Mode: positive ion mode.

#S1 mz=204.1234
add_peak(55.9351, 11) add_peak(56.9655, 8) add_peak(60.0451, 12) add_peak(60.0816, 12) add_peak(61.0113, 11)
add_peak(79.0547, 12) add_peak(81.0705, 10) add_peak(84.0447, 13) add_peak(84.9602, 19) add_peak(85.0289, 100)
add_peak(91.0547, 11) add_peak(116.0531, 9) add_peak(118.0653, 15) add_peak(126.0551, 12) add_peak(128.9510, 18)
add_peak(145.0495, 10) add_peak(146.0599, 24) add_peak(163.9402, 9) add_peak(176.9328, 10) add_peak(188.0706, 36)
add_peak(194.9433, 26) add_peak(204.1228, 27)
The ion is C9H18NO4+. Retention 1.6 min.
Peak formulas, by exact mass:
  m/z 204.1228 C9H18NO4+ (precursor)
  m/z 145.0495 C6H9O4+
  m/z 126.0551 C6H8NO2+
  m/z 118.0653 C8H8N+
  m/z 91.0547 C7H7+
  m/z 85.0289 C4H5O2+
  m/z 84.0447 C4H6NO+
  m/z 81.0705 C6H9+
  m/z 79.0547 C6H7+
  m/z 60.0816 C3H10N+
  m/z 60.0451 C2H6NO+

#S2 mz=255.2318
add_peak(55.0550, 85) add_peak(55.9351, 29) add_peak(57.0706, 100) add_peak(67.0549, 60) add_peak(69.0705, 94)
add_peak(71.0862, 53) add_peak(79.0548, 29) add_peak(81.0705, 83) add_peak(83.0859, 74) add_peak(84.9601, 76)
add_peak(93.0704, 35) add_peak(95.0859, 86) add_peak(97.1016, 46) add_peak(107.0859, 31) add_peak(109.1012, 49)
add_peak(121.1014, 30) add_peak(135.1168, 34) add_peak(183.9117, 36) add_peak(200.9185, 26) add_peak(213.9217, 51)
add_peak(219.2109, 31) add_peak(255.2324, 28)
The ion is C16H31O2+. Likely class: Fatty Acyls. Retention 1.7 min.
Peak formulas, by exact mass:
  m/z 255.2324 C16H31O2+ (precursor)
  m/z 219.2109 C16H27+
  m/z 135.1168 C10H15+
  m/z 121.1014 C9H13+
  m/z 109.1012 C8H13+
  m/z 107.0859 C8H11+
  m/z 97.1016 C7H13+
  m/z 95.0859 C7H11+
  m/z 93.0704 C7H9+
  m/z 83.0859 C6H11+
  m/z 81.0705 C6H9+
  m/z 79.0548 C6H7+
  m/z 71.0862 C5H11+
  m/z 69.0705 C5H9+
  m/z 67.0549 C5H7+
  m/z 57.0706 C4H9+
  m/z 55.0550 C4H7+

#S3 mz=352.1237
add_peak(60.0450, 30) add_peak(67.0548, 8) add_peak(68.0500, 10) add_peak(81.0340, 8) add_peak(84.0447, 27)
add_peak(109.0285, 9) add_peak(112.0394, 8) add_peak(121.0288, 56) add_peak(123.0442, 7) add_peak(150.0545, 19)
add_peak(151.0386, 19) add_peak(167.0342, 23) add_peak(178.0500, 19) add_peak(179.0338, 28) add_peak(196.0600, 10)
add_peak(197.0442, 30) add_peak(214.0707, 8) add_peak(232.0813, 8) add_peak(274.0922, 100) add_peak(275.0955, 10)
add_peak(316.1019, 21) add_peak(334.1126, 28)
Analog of Aceneuramic acid (CC(=O)NC(C(O)CC(=O)C(=O)O)C(O)C(O)C(O)CO); mass difference +42.0106, +C2H2O. Likely C13H21NO10, observed as [M+H]+. The formula is firmer than the structure. Retention 1.7 min.
Peak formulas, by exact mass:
  m/z 274.0922 C11H16NO7+
  m/z 232.0813 C9H14NO6+
  m/z 214.0707 C9H12NO5+
  m/z 179.0338 C9H7O4+
  m/z 178.0500 C9H8NO3+
  m/z 167.0342 C8H7O4+
  m/z 151.0386 C8H7O3+
  m/z 150.0545 C8H8NO2+
  m/z 123.0442 C7H7O2+
  m/z 121.0288 C7H5O2+
  m/z 112.0394 C5H6NO2+
  m/z 109.0285 C6H5O2+
  m/z 84.0447 C4H6NO+
  m/z 81.0340 C5H5O+
  m/z 68.0500 C4H6N+
  m/z 67.0548 C5H7+
  m/z 60.0450 C2H6NO+

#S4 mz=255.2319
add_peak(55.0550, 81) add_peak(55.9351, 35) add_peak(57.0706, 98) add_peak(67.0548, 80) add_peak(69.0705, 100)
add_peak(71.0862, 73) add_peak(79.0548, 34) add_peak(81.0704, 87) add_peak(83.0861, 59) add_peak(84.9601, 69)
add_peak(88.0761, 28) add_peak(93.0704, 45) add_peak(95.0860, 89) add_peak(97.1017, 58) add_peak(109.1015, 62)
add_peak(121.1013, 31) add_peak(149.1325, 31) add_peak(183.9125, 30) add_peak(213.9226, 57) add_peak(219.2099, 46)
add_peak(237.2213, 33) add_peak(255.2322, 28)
The ion is C16H31O2+. Retention 1.9 min.
Peak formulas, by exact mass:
  m/z 255.2322 C16H31O2+ (precursor)
  m/z 237.2213 C16H29O+
  m/z 121.1013 C9H13+
  m/z 109.1015 C8H13+
  m/z 97.1017 C7H13+
  m/z 95.0860 C7H11+
  m/z 93.0704 C7H9+
  m/z 83.0861 C6H11+
  m/z 81.0704 C6H9+
  m/z 79.0548 C6H7+
  m/z 71.0862 C5H11+
  m/z 69.0705 C5H9+
  m/z 67.0548 C5H7+
  m/z 57.0706 C4H9+
  m/z 55.0550 C4H7+

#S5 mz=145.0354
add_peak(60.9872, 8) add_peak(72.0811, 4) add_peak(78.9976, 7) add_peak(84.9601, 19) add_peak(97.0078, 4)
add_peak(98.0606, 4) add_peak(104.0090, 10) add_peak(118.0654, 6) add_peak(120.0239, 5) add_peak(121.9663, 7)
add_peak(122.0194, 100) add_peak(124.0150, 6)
Unknown. Retention 2.1 min.

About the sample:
Source: Mus musculus
MS platform: Q Exactive
Sample metadata: material: heart slices; method: C8 column, positive mode, Q Exactive; extract: methanol-water (1:1); latitude and longitude as deposited: 35.19 N, 97.44 W
Project: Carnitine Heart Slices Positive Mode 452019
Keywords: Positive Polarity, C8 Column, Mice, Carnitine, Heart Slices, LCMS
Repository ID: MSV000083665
